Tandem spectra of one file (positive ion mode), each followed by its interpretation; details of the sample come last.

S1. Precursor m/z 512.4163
strong (>30%): 89.0596 [C4H9O2+] 133.0858 [C6H13O3+]
medium (5-30%): 57.0704 [C4H9+] 71.0859 [C5H11+] 85.1014 [C6H13+] 90.9768 104.1070 177.1123 [C8H17O4+] 193.2342 456.7456
Interpretation: The ion is C26H58NO8+. Class: Organooxygen compounds. RT = 477 s

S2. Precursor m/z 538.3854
strong (>30%): 104.1069 [C5H14NO+] 184.0732 [C5H15NO4P+]
medium (5-30%): 86.0966 [C5H12N+] 538.3856 [C27H57NO7P+ precursor]
weak (<5%): 60.0812 109.9845 313.1337 360.9147 426.3854 428.2479 433.4337 447.4961
Interpretation: LPC 19:0, C27H56NO7P, [M+H]+; lysophosphatidylcholine by its class-specific fragments. Branching and the place of the chain on the backbone are not determined. RT = 479 s

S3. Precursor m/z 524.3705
strong (>30%): 104.1069 [C5H14NO+] 184.0732 [C5H15NO4P+]
medium (5-30%): 86.0964 [C5H12N+] 124.9998 [C2H6O4P+] 506.3597 [C26H53NO6P+ (H2O lost)] 524.3705 [C26H55NO7P+ precursor]
weak (<5%): 60.0813 [C3H10N+] 105.1105 185.0765 341.3052
Interpretation: Lipid: LPC 18:0 (C26H54NO7P, [M+H]+). The spectrum gives chain length, not branching or attachment site. RT = 483 s

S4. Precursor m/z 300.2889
strong (>30%): 62.0604 [C2H8NO+]
medium (5-30%): 57.0703 [C4H9+] 89.0598 283.2614 300.2900 [C18H38NO2+ precursor]
weak (<5%): 67.0550 [C5H7+] 71.0859 [C5H11+] 95.0857 [C7H11+] 109.1010 [C8H13+ (C10H25NO2 lost)] 151.0244 186.8143 245.9528
Interpretation: [M+H]+ of Palmitoylethanolamide (C18H37NO2); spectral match. CCCCCCCCCCCCCCCC(=O)NCCO Chain isomers are possible. (Organic acids and derivatives > Carboximidic acids and derivatives). RT = 485 s

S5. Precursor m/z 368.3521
strong (>30%): 309.2778 [C20H37O2+ (C3H9N lost)] 368.3521 [C23H46NO2+ precursor]
medium (5-30%): 69.0702 [C5H9+] 90.9768 310.2808
weak (<5%): 55.0549 [C4H7+] 78.0599 154.8496
Interpretation: Likely formula C23H46NO2 ([M]+, ion C23H46NO2+). Class: Organonitrogen compounds. RT = 494 s

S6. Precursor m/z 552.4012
strong (>30%): 104.1068 [C5H14NO+] 184.0731 [C5H15NO4P+]
medium (5-30%): 60.0811 [C3H10N+] 86.0964 [C5H12N+] 256.2809 552.3967 [C28H59NO7P+ precursor]
weak (<5%): 64.9779 68.9046 71.9355 125.0001 [C2H6O4P+] 346.0737 534.3925 [C28H57NO6P+ (H2O lost)]
Interpretation: LPC 20:0, C28H58NO7P, [M+H]+; lysophosphatidylcholine by its class-specific fragments. The spectrum gives chain length, not branching or attachment site. RT = 499 s

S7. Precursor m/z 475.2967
strong (>30%): 251.0470 [C12H12O4P+] 307.1085 [C16H20O4P+ (C12H24 lost)] 363.1721 [C20H28O4P+ (C8H16 lost)]
medium (5-30%): 57.0703 [C4H9+] 90.9767 204.0378 229.8173 310.6867 364.1753 419.2379
Interpretation: Likely formula C28H43O4P ([M+H]+, ion C28H44O4P+). RT = 511 s.
Structure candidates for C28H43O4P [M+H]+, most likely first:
  bis(2,4-ditert-butylphenyl) hydrogen phosphate, CC(C)(C)c1ccc(OP(=O)(O)Oc2ccc(C(C)(C)C)cc2C(C)(C)C)c(C(C)(C)C)c1: 0.35
  other: 0.65

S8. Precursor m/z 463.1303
strong (>30%): 223.0638 225.0431 299.0611 [C16H13NO3S+•]
medium (5-30%): 73.0469 91.0573 [C4H11S+] 149.0450 167.0556 224.0638 227.0227 281.0500 283.0298 285.0089 297.0824 300.0612 355.0703 [C19H13F2N2OS+ (C4H9FO2 lost)]
weak (<5%): 169.0343 226.0442 268.9785 303.0192 356.0714 359.0287 371.0999 373.0811 447.3471
Interpretation: The ion is C23H22F3N2O3S+. RT = 512 s

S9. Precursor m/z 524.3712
strong (>30%): 104.1071 [C5H14NO+] 184.0734 [C5H15NO4P+]
medium (5-30%): 86.0965 [C5H12N+] 125.0001 [C2H6O4P+] 524.3712 [C26H55NO7P+ precursor]
weak (<5%): 60.0812 130.9438 191.9153 201.1179 244.2753 360.9520 441.0532 506.3600
Interpretation: lysophosphatidylcholine; LPC 18:0; C26H54NO7P; [M+H]+. The spectrum gives chain length, not branching or attachment site. RT = 513 s

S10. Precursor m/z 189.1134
strong (>30%): 189.1142 [C10H13N4+ precursor]
medium (5-30%): 121.9727 148.0870 [C8H10N3+ (C2H3N lost)] 165.9628 172.0868 [C10H10N3+ (NH3 lost)]
weak (<5%): 56.8963 120.9650 148.0763 165.9866 178.0370
Interpretation: The ion is C10H13N4+. RT = 519 s

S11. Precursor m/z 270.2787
strong (>30%): 158.1540 [C9H20NO+ (C8H16 lost)] 270.2789 [C17H36NO+ precursor]
medium (5-30%): 57.0703 [C4H9+] 71.0858 [C5H11+ (C12H25NO lost)]
weak (<5%): 84.9601 104.8889 110.0286 135.0024 194.1936 214.0170
Interpretation: Likely formula C17H35NO ([M+H]+, ion C17H36NO+). RT = 522 s.
Structure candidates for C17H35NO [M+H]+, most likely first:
  N,N-bis(2-ethylhexyl)formamide, CCCCC(CC)CN(C=O)CC(CC)CCCC: 0.28
  N,N-dioctylformamide, CCCCCCCCN(C=O)CCCCCCCC: 0.06
  N-octylnonanamide, CCCCCCCCNC(=O)CCCCCCCC: 0.04
  other: 0.62

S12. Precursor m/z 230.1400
strong (>30%): 230.1412 [C12H16N5+ precursor]
medium (5-30%): 67.0842 148.0872 [C8H10N3+ (C4H6N2 lost)] 189.1141 [C10H13N4+ (C2H3N lost)]
weak (<5%): 57.9423 59.9088
Interpretation: The ion is C12H16N5+. This ion alone may not settle the call. RT = 522 s

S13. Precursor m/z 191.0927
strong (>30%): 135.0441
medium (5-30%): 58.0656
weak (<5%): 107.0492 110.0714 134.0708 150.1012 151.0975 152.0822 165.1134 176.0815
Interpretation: No annotation. RT = 530 s

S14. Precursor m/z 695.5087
strong (>30%): 86.0964 [C5H12N+] 146.9818 [C2H5NaO4P+] 512.4418 [C32H59NNaO2+ (C5H14NO4P lost)]
medium (5-30%): 91.9271 286.0786 513.4448 636.4380 [C34H64NNaO6P+ (C3H9N lost)] 695.5002
weak (<5%): 56.0808
Interpretation: Likely formula C37H73N2O6P ([M+Na]+, ion C37H73N2NaO6P+). Class: Sphingolipids. RT = 541 s

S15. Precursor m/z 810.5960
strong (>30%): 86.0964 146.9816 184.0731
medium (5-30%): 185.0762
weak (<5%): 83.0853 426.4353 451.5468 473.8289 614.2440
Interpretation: Unassigned. RT = 541 s

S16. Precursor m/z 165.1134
strong (>30%): 83.0605 [C4H7N2+ (C4H6N2 lost)] 124.0869 [C6H10N3+ (C2H3N lost)] 148.0868 [C8H10N3+ (NH3 lost)] 165.1134 [C8H13N4+ precursor]
medium (5-30%): 59.0608 [C2H7N2+ (C6H6N2 lost)] 107.0605 [C6H7N2+ (C2H6N2 lost)] 125.0708 125.0820 [C5H9N4+ (C3H4 lost)] 149.0706
weak (<5%): 66.0342 113.9630 115.9637 123.0915 [C7H11N2+ (CH2N2 lost)] 147.0915 149.0819
Interpretation: The ion is C8H13N4+. RT = 546 s

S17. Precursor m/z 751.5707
strong (>30%): 86.0965 [C5H12N+] 146.9816 [C2H5NaO4P+] 568.5070 692.4973 [C38H72NNaO6P+ (C3H9N lost)]
medium (5-30%): 53.0489 59.0103 88.0654 91.9273 102.9657 171.9328 184.0730 295.8518 637.8626 693.5004
Interpretation: Likely formula C41H81N2O6P ([M+Na]+, ion C41H81N2NaO6P+). Class: Sphingolipids. RT = 550 s

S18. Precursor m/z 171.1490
strong (>30%): 72.0446 [C3H6NO+ (C6H13N lost)] 89.0709 [C3H9N2O+ (C6H10 lost)] 100.1120 [C6H14N+ (C3H5NO lost)] 171.1490 [C9H19N2O+ precursor]
medium (5-30%): 59.0609 [C2H7N2+ (C7H12O lost)] 69.0700 [C5H9+ (C4H10N2O lost)] 83.0855 [C6H11+ (C3H8N2O lost)] 88.9526 130.0610 147.9449 148.9776
weak (<5%): 55.0546 62.9822 72.0811 [C4H10N+ (C5H9NO lost)] 89.9063 112.0755 [C6H10NO+ (C3H9N lost)] 128.1434 148.9433
Interpretation: Likely formula C9H18N2O ([M+H]+, ion C9H19N2O+). RT = 551 s

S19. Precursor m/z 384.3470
strong (>30%): 83.0855 [C6H11+] 97.1012 [C7H13+] 338.3410 [C22H44NO+ (CH2O2 lost)]
medium (5-30%): 55.0547 [C4H7+] 57.0703 [C4H9+] 69.0701 [C5H9+] 71.0858 [C5H11+] 79.0540 [C6H7+] 81.0699 [C6H9+] 90.9766 95.0856 [C7H11+] 97.0646 [C6H9O+] 100.0755 [C5H10NO+] 109.1012 [C8H13+] 111.0802 [C7H11O+] 111.1168 [C8H15+] 114.0912 [C6H12NO+] 121.1012 [C9H13+] 123.1166 [C9H15+] 125.0958 [C8H13O+] 128.1075 [C7H14NO+] 135.1168 [C10H15+] 149.1327 [C11H17+] 163.1477 [C12H19+] 303.3036 [C22H39+ (CH7NO3 lost)] 321.3157 [C22H41O+ (CH5NO2 lost)] 339.3454
weak (<5%): 177.1650
Interpretation: Likely formula C23H45NO3 ([M+H]+, ion C23H46NO3+). RT = 558 s.
Structure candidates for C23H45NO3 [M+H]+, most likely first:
  23-amino-23-oxotricosanoic acid, NC(=O)CCCCCCCCCCCCCCCCCCCCCC(=O)O: 0.14
  other: 0.86

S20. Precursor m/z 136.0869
strong (>30%): 109.0760 [C6H9N2+ (HCN lost)] 136.0868 [C7H10N3+ precursor]
medium (5-30%): 94.0652 [C6H8N+ (CH2N2 lost)] 95.0603 [C5H7N2+ (C2H3N lost)] 96.0679 119.0602 [C7H7N2+ (NH3 lost)] 120.0447
weak (<5%): 68.0207 69.0452 73.0765 96.0447 96.0559 96.0737 110.0598 111.9682
Interpretation: The ion is C7H10N3+. RT = 560 s

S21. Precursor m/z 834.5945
strong (>30%): 236.2373 [C16H30N+] 264.2683 [C18H34N+]
medium (5-30%): 184.0730 224.2387 254.2479 [C16H32NO+] 492.4783 [C32H62NO2+]
weak (<5%): 58.0855 60.0449 62.9267 86.0967 91.0923 313.3719 474.4644 518.2100 532.5089
Interpretation: Likely formula C44H83NO13 ([M+H]+, ion C44H84NO13+). Class: Sphingolipids. RT = 564 s

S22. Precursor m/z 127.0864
strong (>30%): 59.0608 [C2H7N2+ (C4H4O lost)] 85.0397 [C3H5N2O+ (C3H6 lost)] 85.0760 [C4H9N2+ (C2H2O lost)] 127.0867 [C6H11N2O+ precursor]
medium (5-30%): 58.0656 [C3H8N+ (C3H3NO lost)] 60.0448 [C2H6NO+ (C4H5N lost)] 68.0498 [C4H6N+ (C2H5NO lost)] 69.0338 [C4H5O+ (C2H6N2 lost)] 84.0444 [C4H6NO+ (C2H5N lost)] 84.9597 86.0600 [C4H8NO+ (C2H3N lost)] 99.0917 [C5H11N2+ (CO lost)] 109.0759 [C6H9N2+ (H2O lost)] 110.0602 [C6H8NO+ (NH3 lost)]
weak (<5%): 82.0651 [C5H8N+ (CH3NO lost)] 83.0607 [C4H7N2+ (C2H4O lost)] 84.0556 86.0788 87.0192 100.0757 [C5H10NO+ (HCN lost)] 102.9700 107.9028
Interpretation: The ion is C6H11N2O+. RT = 571 s

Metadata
Sample origin: Homo sapiens
MS platform: Q Exactive
Preparation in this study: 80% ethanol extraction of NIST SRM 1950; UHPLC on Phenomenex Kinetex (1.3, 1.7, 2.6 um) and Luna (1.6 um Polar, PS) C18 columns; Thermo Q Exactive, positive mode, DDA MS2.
Method: Kinetex 2.6 um C18
Dose: dilution factor 5
Material: serum (NIST SRM 1950)
Extract: 80% ethanol
Title: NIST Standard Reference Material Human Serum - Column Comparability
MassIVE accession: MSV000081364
